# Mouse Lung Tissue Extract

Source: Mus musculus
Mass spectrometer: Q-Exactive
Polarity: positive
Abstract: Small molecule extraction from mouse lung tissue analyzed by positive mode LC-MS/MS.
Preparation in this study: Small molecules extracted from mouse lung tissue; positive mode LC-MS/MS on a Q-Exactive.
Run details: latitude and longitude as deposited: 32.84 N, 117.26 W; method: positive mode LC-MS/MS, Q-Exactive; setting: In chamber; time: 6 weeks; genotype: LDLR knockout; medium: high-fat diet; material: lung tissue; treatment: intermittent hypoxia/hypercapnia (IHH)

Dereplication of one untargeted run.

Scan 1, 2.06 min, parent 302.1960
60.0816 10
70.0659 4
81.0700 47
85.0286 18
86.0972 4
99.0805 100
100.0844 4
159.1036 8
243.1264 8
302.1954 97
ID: Likely formula C15H27NO5 ([M+H]+, ion C15H28NO5+). Estimated probability 0.93.
Fragment ions: m/z 60.0816 C3H10N+ | m/z 70.0659 C4H8N+ | m/z 81.0700 C6H9+ | m/z 85.0286 C4H5O2+ | m/z 86.0972 C5H12N+ | m/z 99.0805 C6H11O+ | m/z 302.1954 precursor
Possible structures for C15H27NO5 [M+H]+ (probability): 12% CC1CCCC(CC(=O)OC(CC(=O)[O-])C[N+](C)(C)C)O1 (in silico) | 3% CCC1CCC(CC(=O)OC(CC(=O)[O-])C[N+](C)(C)C)O1 (in silico) | 85% other

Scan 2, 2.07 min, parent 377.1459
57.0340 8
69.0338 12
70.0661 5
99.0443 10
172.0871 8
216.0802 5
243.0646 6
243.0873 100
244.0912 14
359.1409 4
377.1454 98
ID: Riboflavin, C17H20N4O6, [M+H]+, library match (level 2). SMILES Cc1cc2nc3c(=O)[nH]c(=O)nc-3n(CC(O)C(O)C(O)CO)c2cc1C. Class: Organoheterocyclic compounds > Pteridines and derivatives.
Fragment ions: m/z 57.0340 C3H5O+ | m/z 69.0338 C4H5O+ | m/z 99.0443 C5H7O2+ | m/z 172.0871 C10H10N3+ | m/z 216.0802 C16H10N+ loss of CH11N3O6 | m/z 377.1454 precursor

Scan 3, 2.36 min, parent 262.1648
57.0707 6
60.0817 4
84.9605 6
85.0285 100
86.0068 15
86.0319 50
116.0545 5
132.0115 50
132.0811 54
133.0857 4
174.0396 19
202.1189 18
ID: acylcarnitine; CAR 5:0;O; C12H23NO5; [M+H]+. The places of the oxygens and of any double bond are not determined.
Fragment ions: m/z 57.0707 C4H9+ | m/z 60.0817 C3H10N+ | m/z 85.0285 C4H5O2+ loss of C8H19NO3 | m/z 132.0811 C9H10N+ loss of C3H14O5
